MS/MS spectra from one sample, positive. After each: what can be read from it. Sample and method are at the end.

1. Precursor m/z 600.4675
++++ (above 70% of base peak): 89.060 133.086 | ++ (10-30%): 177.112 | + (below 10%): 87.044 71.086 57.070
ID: Polidocanol, CCCCCCCCCCCCOCCOCCOCCOCCOCCOCCOCCOCCOCCO or a close isomer (C30H62O10, [M+NH4]+). Likely class: Organooxygen compounds. tR 3.8 min.
Candidates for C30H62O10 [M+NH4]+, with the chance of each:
Polidocanol, CCCCCCCCCCCCOCCOCCOCCOCCOCCOCCOCCOCCOCCO 44%
not listed 56%
Peaks:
89.060: C4H9O2+
133.086: C6H13O3+
177.112: C8H17O4+

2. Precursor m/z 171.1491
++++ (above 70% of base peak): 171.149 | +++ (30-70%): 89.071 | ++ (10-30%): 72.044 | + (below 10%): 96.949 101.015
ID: Likely formula C9H18N2O ([M+H]+, ion C9H19N2O+). tR 3.8 min.
Candidates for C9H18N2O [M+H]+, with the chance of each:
3-Cyclohexyl-1,1-dimethylurea, CN(C)C(=O)NC1CCCCC1 28%
not listed 72%
Peaks:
72.044: C3H6NO+
89.071: C3H9N2O+
171.149: C9H19N2O+ precursor

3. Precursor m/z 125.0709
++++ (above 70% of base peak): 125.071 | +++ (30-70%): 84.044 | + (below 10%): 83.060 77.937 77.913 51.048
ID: The ion is C6H9N2O+. tR 3.8 min.
Peaks:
83.060: C4H7N2+
84.044: C4H6NO+
125.071: C6H9N2O+ precursor

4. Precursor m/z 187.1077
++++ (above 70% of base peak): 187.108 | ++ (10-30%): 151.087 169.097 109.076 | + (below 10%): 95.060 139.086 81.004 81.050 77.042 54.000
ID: Likely formula C8H14N2O3 ([M+H]+, ion C8H15N2O3+). Likely class: Azoles. tR 3.8 min.
Peaks:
95.060: C5H7N2+
109.076: C6H9N2+
139.086: C7H11N2O+
151.087: C8H11N2O+
169.097: C8H13N2O2+
187.108: C8H15N2O3+ precursor

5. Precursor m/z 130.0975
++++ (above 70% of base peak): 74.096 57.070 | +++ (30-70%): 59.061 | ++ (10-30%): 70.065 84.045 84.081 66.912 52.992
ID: The ion is C5H12N3O+. tR 3.8 min.
Peaks:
57.070: C4H9+
59.061: C2H7N2+
70.065: C4H8N+
74.096: C4H12N+
84.045: C4H6NO+

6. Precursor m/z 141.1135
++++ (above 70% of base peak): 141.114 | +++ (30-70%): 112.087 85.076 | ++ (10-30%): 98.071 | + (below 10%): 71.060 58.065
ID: Neutral formula C6H12N4 ([M+H]+); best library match Methenamine, SMILES C1N2CN3CN1CN(C2)C3. A positional isomer or stereoisomer could give the same spectrum. Compound class: Organoheterocyclic compounds / Triazinanes. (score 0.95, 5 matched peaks). tR 3.9 min.
Peaks:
58.065: C3H8N+
71.060: C3H7N2+
85.076: C4H9N2+
98.071: C4H8N3+
112.087: C5H10N3+
141.114: C6H13N4+ precursor

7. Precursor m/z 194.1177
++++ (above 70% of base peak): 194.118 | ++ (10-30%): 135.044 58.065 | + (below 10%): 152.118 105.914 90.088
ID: Likely formula C11H15NO2 ([M+H]+, ion C11H16NO2+). tR 3.9 min.
Candidates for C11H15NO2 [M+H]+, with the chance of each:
1,3-Benzodioxolylbutanamine, CCC(N)Cc1ccc2c(c1)OCO2 24%
not listed 76%
Peaks:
58.065: C3H8N+
135.044: C8H7O2+
194.118: C11H16NO2+ precursor

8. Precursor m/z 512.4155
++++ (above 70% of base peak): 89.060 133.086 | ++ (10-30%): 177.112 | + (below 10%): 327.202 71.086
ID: Likely formula C26H54O8 ([M+NH4]+, ion C26H58NO8+). Likely class: Organooxygen compounds. tR 3.9 min.
Candidates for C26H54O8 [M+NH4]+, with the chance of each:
Dodecylheptaglycol, CCCCCCCCCCCCOCCOCCOCCOCCOCCOCCOCCO 30%
CCCCCCCCCCC(C)OCCOCCOCCOCCOCCOCCOCCO (in silico) 5%
not listed 65%
Peaks:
89.060: C4H9O2+
133.086: C6H13O3+
177.112: C8H17O4+
327.202: C14H31O8+

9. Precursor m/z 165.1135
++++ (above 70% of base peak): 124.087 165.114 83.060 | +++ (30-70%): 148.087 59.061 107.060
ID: The ion is C8H13N4+. tR 3.9 min.
Peaks:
59.061: C2H7N2+
83.060: C4H7N2+
107.060: C6H7N2+
124.087: C6H10N3+
148.087: C8H10N3+
165.114: C8H13N4+ precursor

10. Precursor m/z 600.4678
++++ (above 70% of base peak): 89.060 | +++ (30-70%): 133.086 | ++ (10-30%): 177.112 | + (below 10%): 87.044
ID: Polidocanol, CCCCCCCCCCCCOCCOCCOCCOCCOCCOCCOCCOCCOCCO or a close isomer (C30H62O10, [M+NH4]+). tR 3.9 min.
Candidates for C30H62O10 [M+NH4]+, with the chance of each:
Polidocanol, CCCCCCCCCCCCOCCOCCOCCOCCOCCOCCOCCOCCOCCO 44%
not listed 56%
Peaks:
87.044: C4H7O2+
89.060: C4H9O2+
133.086: C6H13O3+
177.112: C8H17O4+

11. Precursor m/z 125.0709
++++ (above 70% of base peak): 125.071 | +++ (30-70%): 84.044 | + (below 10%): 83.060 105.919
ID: The ion is C6H9N2O+. tR 4.0 min.
Peaks:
83.060: C4H7N2+
84.044: C4H6NO+
125.071: C6H9N2O+ precursor

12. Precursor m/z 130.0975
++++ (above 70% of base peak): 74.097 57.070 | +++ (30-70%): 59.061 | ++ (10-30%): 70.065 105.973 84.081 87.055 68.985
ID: The ion is C5H12N3O+. tR 4.0 min.
Peaks:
57.070: C4H9+
59.061: C2H7N2+
70.065: C4H8N+
74.097: C4H12N+
87.055: C3H7N2O+

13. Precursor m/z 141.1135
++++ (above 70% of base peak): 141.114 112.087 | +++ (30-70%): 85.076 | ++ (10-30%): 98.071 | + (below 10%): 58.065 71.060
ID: Neutral formula C6H12N4 ([M+H]+); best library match Methenamine, SMILES C1N2CN3CN(C2)CN1C3. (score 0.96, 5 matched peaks). tR 4.0 min.
Peaks:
58.065: C3H8N+
71.060: C3H7N2+
85.076: C4H9N2+
98.071: C4H8N3+
112.087: C5H10N3+
141.114: C6H13N4+ precursor

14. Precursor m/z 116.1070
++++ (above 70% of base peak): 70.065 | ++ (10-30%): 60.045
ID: The ion is C6H14NO+. tR 4.1 min.
Peaks:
60.045: C2H6NO+
70.065: C4H8N+

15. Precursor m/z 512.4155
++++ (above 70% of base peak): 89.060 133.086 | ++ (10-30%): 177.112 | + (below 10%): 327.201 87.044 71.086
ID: Likely formula C26H54O8 ([M+NH4]+, ion C26H58NO8+). Likely class: Organooxygen compounds. tR 4.1 min.
Candidates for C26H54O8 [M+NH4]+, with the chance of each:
Dodecylheptaglycol, CCCCCCCCCCCCOCCOCCOCCOCCOCCOCCOCCO 30%
not listed 70%
Peaks:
89.060: C4H9O2+
133.086: C6H13O3+
177.112: C8H17O4+
327.201: C14H31O8+

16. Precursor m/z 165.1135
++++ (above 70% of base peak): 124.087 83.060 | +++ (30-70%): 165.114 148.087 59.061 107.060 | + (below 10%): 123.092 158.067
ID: The ion is C8H13N4+. tR 4.1 min.
Peaks:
59.061: C2H7N2+
83.060: C4H7N2+
107.060: C6H7N2+
123.092: C7H11N2+
124.087: C6H10N3+
148.087: C8H10N3+
165.114: C8H13N4+ precursor

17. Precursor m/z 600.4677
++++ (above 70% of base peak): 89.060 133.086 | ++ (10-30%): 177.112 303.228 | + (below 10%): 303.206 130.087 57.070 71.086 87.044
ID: Polidocanol, CCCCCCCCCCCCOCCOCCOCCOCCOCCOCCOCCOCCOCCO or a close isomer (C30H62O10, [M+NH4]+). Likely class: Organooxygen compounds. tR 4.1 min.
Candidates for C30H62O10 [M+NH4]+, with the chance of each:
Polidocanol, CCCCCCCCCCCCOCCOCCOCCOCCOCCOCCOCCOCCOCCO 42%
not listed 58%
Peaks:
89.060: C4H9O2+
133.086: C6H13O3+
177.112: C8H17O4+

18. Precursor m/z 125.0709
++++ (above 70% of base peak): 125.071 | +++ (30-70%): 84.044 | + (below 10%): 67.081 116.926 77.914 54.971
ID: The ion is C6H9N2O+. tR 4.1 min.
Peaks:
84.044: C4H6NO+
125.071: C6H9N2O+ precursor

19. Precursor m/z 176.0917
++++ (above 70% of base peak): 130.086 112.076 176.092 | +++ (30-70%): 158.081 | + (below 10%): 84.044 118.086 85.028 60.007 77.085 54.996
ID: [M+H]+ of C7H13NO4; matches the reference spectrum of CCNC(CCC(=O)O)C(=O)O. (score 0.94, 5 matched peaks). tR 4.1 min.
Peaks:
84.044: C4H6NO+
85.028: C4H5O2+
112.076: C6H10NO+
130.086: C6H12NO2+
158.081: C7H12NO3+
176.092: C7H14NO4+ precursor

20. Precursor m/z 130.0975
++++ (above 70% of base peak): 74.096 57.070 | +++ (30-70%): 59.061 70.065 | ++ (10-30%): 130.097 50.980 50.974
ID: The ion is C5H12N3O+. tR 4.2 min.
Peaks:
57.070: C4H9+
59.061: C2H7N2+
70.065: C4H8N+
74.096: C4H12N+
130.097: C5H12N3O+ precursor

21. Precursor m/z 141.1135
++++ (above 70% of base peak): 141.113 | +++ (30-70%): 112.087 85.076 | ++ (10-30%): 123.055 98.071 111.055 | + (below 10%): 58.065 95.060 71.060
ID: Tentative: Methenamine (C6H12N4, [M+H]+), C1N2CN3CN1CN(C3)C2, or a close isomer. (Organoheterocyclic compounds > Triazinanes). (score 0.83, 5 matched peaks). tR 4.2 min.
Peaks:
58.065: C3H8N+
71.060: C3H7N2+
85.076: C4H9N2+
98.071: C4H8N3+
112.087: C5H10N3+
141.113: C6H13N4+ precursor

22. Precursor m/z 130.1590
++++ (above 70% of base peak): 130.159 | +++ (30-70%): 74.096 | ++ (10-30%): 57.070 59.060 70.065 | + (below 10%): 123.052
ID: The ion is C8H20N+. Likely class: Organonitrogen compounds. tR 4.2 min.
Peaks:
57.070: C4H9+
74.096: C4H12N+
130.159: C8H20N+ precursor

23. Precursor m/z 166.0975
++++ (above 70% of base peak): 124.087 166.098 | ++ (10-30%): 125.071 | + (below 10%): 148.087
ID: The ion is C8H12N3O+. Likely class: Organonitrogen compounds. tR 4.2 min.
Peaks:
124.087: C6H10N3+
125.071: C6H9N2O+
148.087: C8H10N3+
166.098: C8H12N3O+ precursor

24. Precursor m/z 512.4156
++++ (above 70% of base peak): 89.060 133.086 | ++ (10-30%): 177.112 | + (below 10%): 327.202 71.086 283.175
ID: Likely formula C26H54O8 ([M+NH4]+, ion C26H58NO8+). Likely class: Organooxygen compounds. tR 4.2 min.
Candidates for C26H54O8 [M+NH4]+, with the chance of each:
Dodecylheptaglycol, CCCCCCCCCCCCOCCOCCOCCOCCOCCOCCOCCO 16%
CCCCCCCCCCC(C)OCCOCCOCCOCCOCCOCCOCCO (in silico) 4%
not listed 80%
Peaks:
89.060: C4H9O2+
133.086: C6H13O3+
177.112: C8H17O4+
327.202: C14H31O8+

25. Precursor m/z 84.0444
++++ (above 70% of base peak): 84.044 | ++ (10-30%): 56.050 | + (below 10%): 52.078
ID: The ion is C4H6NO+. Possibly formed in the source. tR 4.3 min.
Peaks:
56.050: C3H6N+
84.044: C4H6NO+ precursor

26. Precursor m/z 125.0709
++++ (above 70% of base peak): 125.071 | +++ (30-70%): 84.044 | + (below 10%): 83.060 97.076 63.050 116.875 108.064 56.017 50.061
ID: The ion is C6H9N2O+. tR 4.3 min.
Peaks:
83.060: C4H7N2+
84.044: C4H6NO+
97.076: C5H9N2+
125.071: C6H9N2O+ precursor

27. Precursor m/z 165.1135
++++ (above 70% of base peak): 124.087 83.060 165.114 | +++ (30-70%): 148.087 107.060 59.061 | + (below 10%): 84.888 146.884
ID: The ion is C8H13N4+. tR 4.3 min.
Peaks:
59.061: C2H7N2+
83.060: C4H7N2+
107.060: C6H7N2+
124.087: C6H10N3+
148.087: C8H10N3+
165.114: C8H13N4+ precursor

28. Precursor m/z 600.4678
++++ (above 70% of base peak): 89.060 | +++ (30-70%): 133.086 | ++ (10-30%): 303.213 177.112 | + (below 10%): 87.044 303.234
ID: Polidocanol, CCCCCCCCCCCCOCCOCCOCCOCCOCCOCCOCCOCCOCCO or a close isomer (C30H62O10, [M+NH4]+). Likely class: Organooxygen compounds. tR 4.3 min.
Candidates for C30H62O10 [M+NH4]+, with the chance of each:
Polidocanol, CCCCCCCCCCCCOCCOCCOCCOCCOCCOCCOCCOCCOCCO 42%
not listed 58%
Peaks:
87.044: C4H7O2+
89.060: C4H9O2+
133.086: C6H13O3+
177.112: C8H17O4+

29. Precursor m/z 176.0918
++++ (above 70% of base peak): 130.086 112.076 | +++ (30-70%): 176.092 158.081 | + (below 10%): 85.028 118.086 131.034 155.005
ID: Level 2: C7H13NO4 | [M+H]+ | CCNC(CCC(=O)O)C(=O)O Regioisomers cannot be ruled out by MS2. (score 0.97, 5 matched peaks). tR 4.3 min.
Peaks:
85.028: C4H5O2+
112.076: C6H10NO+
130.086: C6H12NO2+
131.034: C5H7O4+
158.081: C7H12NO3+
176.092: C7H14NO4+ precursor

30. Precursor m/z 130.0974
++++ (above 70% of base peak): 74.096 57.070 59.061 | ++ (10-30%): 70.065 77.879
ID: The ion is C5H12N3O+. tR 4.3 min.
Peaks:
57.070: C4H9+
59.061: C2H7N2+
70.065: C4H8N+
74.096: C4H12N+

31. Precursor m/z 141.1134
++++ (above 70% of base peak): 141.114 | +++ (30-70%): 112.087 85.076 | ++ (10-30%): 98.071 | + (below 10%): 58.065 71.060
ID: [M+H]+, C6H12N4, C1N2CN3CN1CN(C2)C3, Methenamine [level 2]. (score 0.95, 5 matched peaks). tR 4.3 min.
Peaks:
58.065: C3H8N+
71.060: C3H7N2+
85.076: C4H9N2+
98.071: C4H8N3+
112.087: C5H10N3+
141.114: C6H13N4+ precursor

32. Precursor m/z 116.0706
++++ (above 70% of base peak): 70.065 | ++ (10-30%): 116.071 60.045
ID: Likely formula C5H9NO2 ([M+H]+, ion C5H10NO2+). Likely class: Carboxylic acids and derivatives. tR 4.4 min.
Candidates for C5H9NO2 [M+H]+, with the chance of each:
Proline, O=C(O)C1CCCN1 36%
Allylglycine, C=CCC(N)C(=O)O 3%
not listed 61%
Peaks:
60.045: C2H6NO+
70.065: C4H8N+
116.071: C5H10NO2+ precursor

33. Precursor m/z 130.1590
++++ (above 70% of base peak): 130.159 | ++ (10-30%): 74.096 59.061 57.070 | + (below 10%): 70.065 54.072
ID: The ion is C8H20N+. tR 4.4 min.
Peaks:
57.070: C4H9+
74.096: C4H12N+
130.159: C8H20N+ precursor

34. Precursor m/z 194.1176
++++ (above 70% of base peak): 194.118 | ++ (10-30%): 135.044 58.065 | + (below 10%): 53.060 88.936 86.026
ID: Likely formula C11H15NO2 ([M+H]+, ion C11H16NO2+). tR 4.4 min.
Candidates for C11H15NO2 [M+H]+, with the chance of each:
1,3-Benzodioxolylbutanamine, CCC(N)Cc1ccc2c(c1)OCO2 26%
not listed 74%
Peaks:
58.065: C3H8N+
135.044: C8H7O2+
194.118: C11H16NO2+ precursor

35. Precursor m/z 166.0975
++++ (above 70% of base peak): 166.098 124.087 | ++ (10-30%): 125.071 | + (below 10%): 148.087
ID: The ion is C8H12N3O+. tR 4.4 min.
Peaks:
124.087: C6H10N3+
125.071: C6H9N2O+
148.087: C8H10N3+
166.098: C8H12N3O+ precursor

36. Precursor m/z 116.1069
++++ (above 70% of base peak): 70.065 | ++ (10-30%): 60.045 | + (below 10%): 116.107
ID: The ion is C6H14NO+. tR 4.4 min.
Peaks:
60.045: C2H6NO+
70.065: C4H8N+
116.107: C6H14NO+ precursor

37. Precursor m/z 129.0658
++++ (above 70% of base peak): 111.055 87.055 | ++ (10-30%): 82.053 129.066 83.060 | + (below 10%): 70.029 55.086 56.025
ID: Likely formula C5H8N2O2 ([M+H]+, ion C5H9N2O2+). Likely class: Azoles. tR 4.4 min.
Candidates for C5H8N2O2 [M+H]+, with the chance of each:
2-(1H-imidazol-5-yl)ethane-1,1-diol, OC(O)Cc1cnc[nH]1 48%
1-(1H-imidazol-5-yl)ethane-1,2-diol, OCC(O)c1cnc[nH]1 16%
[4-(hydroxymethyl)-1H-imidazol-5-yl]methanol, OCc1nc[nH]c1CO 4%
not listed 32%
Peaks:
70.029: C3H4NO+
83.060: C4H7N2+
87.055: C3H7N2O+
111.055: C5H7N2O+
129.066: C5H9N2O2+ precursor

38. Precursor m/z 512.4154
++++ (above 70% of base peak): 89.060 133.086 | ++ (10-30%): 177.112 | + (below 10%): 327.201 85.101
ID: Likely formula C26H54O8 ([M+NH4]+, ion C26H58NO8+). Likely class: Organooxygen compounds. tR 4.4 min.
Candidates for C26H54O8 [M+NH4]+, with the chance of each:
Dodecylheptaglycol, CCCCCCCCCCCCOCCOCCOCCOCCOCCOCCOCCO 30%
not listed 70%
Peaks:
89.060: C4H9O2+
133.086: C6H13O3+
177.112: C8H17O4+
327.201: C14H31O8+

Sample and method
Species: Komagataella phaffii
MS platform: Q Exactive HF
Preparation in this study: HILIC separation on ACQUITY UPLC BEH Amide column (2.1x100 mm, 1.7 um); A: water, 10 mM ammonium formate, 0.1% formic acid; B: 80% acetonitrile, same additives; Q Exactive HF, data-dependent MS/MS.
Run details: method: HILIC BEH Amide, positive mode, ddMS2, Q Exactive HF; carbon isotope: 12C (unlabelled)
Title: Komagataella phaffii metabolites BEH Amide 10mM HCOONH4 15min
Accession: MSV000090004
